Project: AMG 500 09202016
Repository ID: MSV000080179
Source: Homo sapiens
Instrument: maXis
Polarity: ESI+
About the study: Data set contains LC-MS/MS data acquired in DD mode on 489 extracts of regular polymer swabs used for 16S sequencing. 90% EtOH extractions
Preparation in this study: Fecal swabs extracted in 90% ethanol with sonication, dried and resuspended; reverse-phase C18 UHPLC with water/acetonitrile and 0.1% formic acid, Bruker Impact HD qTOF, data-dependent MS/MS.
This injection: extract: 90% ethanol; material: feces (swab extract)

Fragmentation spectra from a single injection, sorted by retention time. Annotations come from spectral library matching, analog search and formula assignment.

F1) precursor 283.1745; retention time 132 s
83.085 [2]
87.044 [2]
89.059 [100] (C4H9O2+ (loss of C8H18O5))
90.062 [5]
107.073 [5]
109.100 [5] (C8H13+ (loss of C4H14O7))
110.108 [2]
117.090 [3]
123.112 [2]
133.084 [54] (C6H13O3+ (loss of C6H14O4))
134.089 [7]
136.927 [2]
139.117 [2]
146.057 [2]
147.100 [3]
151.094 [5]
177.111 [27] (C8H17O4+ (loss of C4H10O3))
185.073 [2]
195.118 [4]
221.109 [2]
221.131 [3]
261.979 [2]
265.163 [5] (C12H25O6+ (loss of H2O))
265.255 [4]
266.188 [2]
280.907 [2]
283.174 [33] (C12H27O7+ (precursor))
Ion formula C12H27O7+; adduct and structure open. Class: Organooxygen compounds.

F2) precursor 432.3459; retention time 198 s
95.084 [2]
98.097 [2]
112.075 [9] (C6H10NO+)
124.113 [3]
131.087 [2]
133.100 [4]
140.106 [6] (C8H14NO+)
146.106 [3]
147.115 [3]
159.115 [5]
161.132 [4]
162.127 [18] (C11H16N+)
163.110 [3]
163.131 [2]
175.112 [3]
177.124 [2]
215.177 [3]
255.211 [6]
273.220 [3]
396.324 [10] (C27H42NO+ (loss of 2 H2O))
414.336 [100] (C27H44NO2+ (loss of H2O))
415.341 [21]
416.347 [3]
432.345 [87] (C27H46NO3+ (precursor))
Likely formula C27H45NO3 ([M+H]+, ion C27H46NO3+).

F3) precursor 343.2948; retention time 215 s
95.082 [2]
109.101 [2]
183.174 [4]
240.231 [100] (C15H30NO+ (loss of C4H9NO2))
241.235 [13]
343.295 [2] (C19H39N2O3+ (precursor))
Ion formula C19H39N2O3+; adduct and structure open.

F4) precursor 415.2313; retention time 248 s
81.069 [3]
91.052 [3]
93.069 [2]
95.085 [5] (C7H11+)
105.069 [6] (C8H9+)
107.084 [3]
109.101 [2]
117.069 [2]
119.085 [19] (C9H11+)
121.100 [3]
133.100 [12] (C10H13+)
147.116 [6] (C11H15+)
175.147 [100] (C13H19+)
176.151 [12]
193.160 [3]
415.229 [75] (C21H35O8+ (precursor))
Likely formula C21H34O8 ([M+H]+, ion C21H35O8+).
Chance of each structure for C21H34O8 [M+H]+: CC(=O)OC(C)C=CC1=C(C)CC(OC2OC(CO)C(O)C(O)C2O)CC1(C)C (in silico), p=0.11; something else, p=0.89

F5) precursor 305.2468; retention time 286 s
77.038 [7] (C6H5+)
81.067 [27]
91.053 [13] (C7H7+)
93.067 [12]
95.086 [30] (C7H11+)
105.069 [14] (C8H9+)
107.083 [27]
109.098 [15]
111.053 [7]
111.114 [7]
121.102 [60]
124.954 [7]
135.115 [26] (C10H15+ (loss of C10H18O2))
136.122 [9]
149.132 [100] (C11H17+ (loss of C9H16O2))
151.113 [7]
163.105 [9]
169.123 [7]
171.115 [9]
177.166 [8]
187.155 [7]
199.176 [9]
227.100 [8]
241.237 [14]
263.199 [7] (C17H27O2+ (loss of C3H6))
269.228 [12]
303.184 [8]
305.249 [41] (C20H33O2+ (precursor))
Ion formula C20H33O2+; adduct and structure open.
Chance of each structure for C20H32O2 [M+H]+: Methandriol, CC12CCC(O)CC1=CCC1C2CCC2(C)C1CCC2(C)O, p=0.07; something else, p=0.93

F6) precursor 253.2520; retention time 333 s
81.069 [23] (C6H9+ (loss of C11H24O))
83.084 [6]
95.084 [15] (C7H11+ (loss of C10H22O))
97.100 [10] (C7H13+ (loss of C10H20O))
109.100 [15] (C8H13+ (loss of C9H20O))
111.115 [9] (C8H15+ (loss of C9H18O))
123.116 [22] (C9H15+ (loss of C8H18O))
137.132 [5] (C10H17+ (loss of C7H16O))
141.127 [100] (C9H17O+ (loss of C8H16))
142.131 [6]
151.147 [3]
165.162 [3]
169.158 [7] (C11H21O+ (loss of C6H12))
235.241 [17] (C17H31+ (loss of H2O))
253.252 [74] (C17H33O+ (precursor))
Ion formula C17H33O+; adduct and structure open.

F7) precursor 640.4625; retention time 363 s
171.137 [100] (C10H19O2+)
172.140 [10]
220.037 [2]
255.231 [5] (C16H31O2+)
303.217 [2]
640.460 [22] (C32H66NO11+ (precursor))
Likely formula C32H62O11 ([M+NH4]+, ion C32H66NO11+).
Chance of each structure for C32H62O11 [M+NH4]+: CCCCCCCC(=O)OCCOCCOCCOCCOCCOCCOCCOCCOC(=O)CCCCCCC, p=0.49; CCCCCCCC(=O)OCCOCCOCCOCCOCCOCCOCCOCCOC(=O)C(CC)CCCC, p=0.05; something else, p=0.46

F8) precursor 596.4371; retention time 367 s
89.059 [4] (C4H9O2+)
109.101 [3]
133.087 [3]
143.106 [6] (C8H15O2+)
171.137 [100] (C10H19O2+)
172.140 [8]
199.170 [13]
227.202 [3]
255.231 [12] (C16H31O2+)
256.236 [2]
269.249 [8]
457.276 [3]
581.423 [2]
593.329 [5]
594.347 [3]
596.435 [18] (C30H62NO10+ (precursor))
Likely formula C30H58O10 ([M+NH4]+, ion C30H62NO10+).
Chance of each structure for C30H58O10 [M+NH4]+: CCCCCCCC(=O)OCCOCCOCCOCCOCCOCCOCCOC(=O)CCCCCCC, p=0.52; CCCCCCCCCC(=O)OCCOCCOCCOCCOCCOCCOCCOC(=O)CCCCC, p=0.22; CCCCCCCC(=O)OCCOCCOCCOCCOCCOCCOCCOC(=O)C(CC)CCCC, p=0.04; something else, p=0.22

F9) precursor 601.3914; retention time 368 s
81.069 [1] (C6H9+)
89.058 [1] (C4H9O2+)
95.084 [1] (C7H11+)
119.083 [1]
121.100 [1] (C9H13+)
133.084 [2] (C6H13O3+)
135.115 [1]
149.132 [1] (C11H17+)
171.139 [1]
172.142 [1]
177.110 [1]
227.198 [1] (C14H27O2+)
255.231 [7] (C16H31O2+)
256.234 [2]
283.262 [1] (C18H35O2+)
287.272 [1] (C21H35+)
299.260 [1]
359.293 [2]
419.313 [1]
457.276 [1] (C22H42NaO8+ (loss of C8H16O2))
581.437 [1]
598.444 [1]
599.402 [1]
601.390 [100] (C30H58NaO10+ (precursor))
Likely formula C30H58O10 ([M+Na]+, ion C30H58NaO10+). This ion alone may not settle the call.

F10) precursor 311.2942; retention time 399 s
81.069 [23] (C6H9+)
83.084 [33] (C6H11+)
85.100 [11] (C6H13+)
93.069 [12] (C7H9+)
95.084 [26] (C7H11+)
97.064 [15] (C6H9O+)
97.100 [35] (C7H13+)
107.084 [13] (C8H11+)
109.100 [17] (C8H13+)
111.079 [13] (C7H11O+)
111.116 [25] (C8H15+)
121.100 [27] (C9H13+ (loss of C11H26O2))
123.116 [12] (C9H15+ (loss of C11H24O2))
125.095 [13] (C8H13O+ (loss of C12H26O))
125.131 [15] (C9H17+ (loss of C11H22O2))
135.116 [40] (C10H15+ (loss of C10H24O2))
137.132 [9] (C10H17+ (loss of C10H22O2))
139.111 [11] (C9H15O+ (loss of C11H24O))
149.131 [25] (C11H17+ (loss of C9H22O2))
153.127 [9] (C10H17O+ (loss of C10H22O))
163.147 [18] (C12H19+ (loss of C8H20O2))
177.163 [13]
191.178 [10]
247.241 [100] (C18H31+ (loss of C2H8O2))
248.245 [18]
265.252 [75] (C18H33O+ (loss of C2H6O))
266.255 [13]
311.294 [30] (C20H39O2+ (precursor))
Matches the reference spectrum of FA 18:1 ethyl ester: C20H38O2, ion [M+H]+. The chain is known only by its carbons and double bonds.

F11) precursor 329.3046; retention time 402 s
79.053 [12] (C6H7+)
81.069 [25] (C6H9+)
83.084 [32] (C6H11+)
93.069 [15] (C7H9+)
95.084 [27] (C7H11+)
97.064 [19] (C6H9O+)
97.100 [29] (C7H13+)
107.085 [15] (C8H11+)
109.100 [17] (C8H13+)
111.079 [12] (C7H11O+)
111.116 [20] (C8H15+)
121.100 [29] (C9H13+)
123.116 [13] (C9H15+)
125.095 [8] (C8H13O+)
125.131 [12] (C9H17+)
135.116 [39] (C10H15+ (loss of C10H26O3))
139.111 [11] (C9H15O+ (loss of C11H26O2))
149.132 [26] (C11H17+ (loss of C9H24O3))
151.148 [8] (C11H19+ (loss of C9H22O3))
163.147 [15] (C12H19+ (loss of C8H22O3))
177.163 [12] (C13H21+ (loss of C7H20O3))
191.178 [9]
247.241 [100] (C18H31+ (loss of C2H10O3))
248.245 [23]
265.252 [92]
266.255 [24]
311.294 [67]
312.296 [22]
Likely formula C20H40O3 ([M+H]+, ion C20H41O3+).
Chance of each structure for C20H40O3 [M+H]+: ethyl 12-hydroxyoctadecanoate, CCCCCCC(O)CCCCCCCCCCC(=O)OCC, p=0.09; ethyl 10-hydroxyoctadecanoate, CCCCCCCCC(O)CCCCCCCCC(=O)OCC, p=0.07; ethyl 9-hydroxyoctadecanoate, CCCCCCCCCC(O)CCCCCCCC(=O)OCC, p=0.06; something else, p=0.78

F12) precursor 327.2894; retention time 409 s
81.068 [33] (C6H9+)
83.084 [25] (C6H11+)
95.084 [17] (C7H11+)
97.101 [26] (C7H13+)
107.083 [11]
109.100 [17] (C8H13+)
111.116 [20] (C8H15+)
121.100 [7] (C9H13+)
123.116 [20] (C9H15+)
125.131 [8] (C9H17+)
133.101 [10] (C10H13+ (loss of C10H26O3))
137.133 [7]
141.127 [55] (C9H17O+ (loss of C11H22O2))
147.116 [7] (C11H15+ (loss of C9H24O3))
163.147 [7] (C12H19+ (loss of C8H20O3))
165.162 [7] (C12H21+ (loss of C8H18O3))
179.143 [8] (C12H19O+ (loss of C8H20O2))
235.240 [8] (C17H31+ (loss of C3H8O3))
245.225 [34] (C18H29+ (loss of C2H10O3))
246.230 [8]
247.241 [7] (C18H31+ (loss of C2H8O3))
253.252 [51] (C17H33O+ (loss of C3H6O2))
263.237 [35]
264.240 [8]
281.248 [27]
282.254 [9]
299.258 [100] (C18H35O3+ (loss of C2H4))
300.260 [28]
Likely formula C20H38O3 ([M+H]+, ion C20H39O3+).
Chance of each structure for C20H38O3 [M+H]+: ethyl 10-oxooctadecanoate, CCCCCCCCC(=O)CCCCCCCCC(=O)OCC, p=0.25; something else, p=0.75

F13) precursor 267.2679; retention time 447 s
79.052 [4]
81.069 [32] (C6H9+ (loss of C12H26O))
82.073 [5]
83.084 [54] (C6H11+ (loss of C12H24O))
85.064 [3]
85.100 [73] (C6H13+ (loss of C12H22O))
86.099 [4]
95.084 [100] (C7H11+ (loss of C11H24O))
96.089 [3]
97.100 [39] (C7H13+ (loss of C11H22O))
99.080 [3]
99.116 [14] (C7H15+ (loss of C11H20O))
105.068 [3]
109.099 [42]
111.116 [18] (C8H15+ (loss of C10H20O))
113.133 [9]
123.117 [16]
125.130 [3]
137.131 [12] (C10H17+ (loss of C8H18O))
169.193 [2]
193.196 [4]
249.259 [13]
267.270 [5]
Ion formula C18H35O+; adduct and structure open.
Chance of each structure for C18H36O2 [M+H-H2O]+: stearic acid, CCCCCCCCCCCCCCCCCC(=O)O, p=0.10; something else, p=0.90

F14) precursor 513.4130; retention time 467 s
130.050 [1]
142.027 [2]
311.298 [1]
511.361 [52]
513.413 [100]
No confident match or formula.

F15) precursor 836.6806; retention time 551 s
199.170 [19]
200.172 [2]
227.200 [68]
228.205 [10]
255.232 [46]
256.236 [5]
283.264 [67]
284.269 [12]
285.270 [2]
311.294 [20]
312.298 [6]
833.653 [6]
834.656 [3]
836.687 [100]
Unknown.

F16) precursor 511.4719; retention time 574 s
81.068 [6]
83.048 [5] (C5H7O+)
83.085 [13] (C6H11+)
85.101 [13] (C6H13+)
95.084 [8]
109.100 [8] (C8H13+)
111.115 [11] (C8H15+)
121.100 [7] (C9H13+)
123.116 [6] (C9H15+)
125.095 [6] (C8H13O+)
135.117 [14]
143.107 [7]
149.132 [13] (C11H17+)
153.127 [9] (C10H17O+)
155.141 [5]
163.149 [5]
167.141 [5] (C11H19O+)
181.159 [8]
185.158 [7]
211.205 [26] (C14H27O+)
229.216 [38] (C14H29O2+)
247.239 [51] (C18H31+)
248.245 [5]
265.252 [100] (C18H33O+)
266.255 [18]
283.266 [13]
475.454 [16]
493.459 [6] (C32H61O3+ (loss of H2O))
Ion formula C32H63O4+; adduct and structure open. Class: Fatty Acyls.
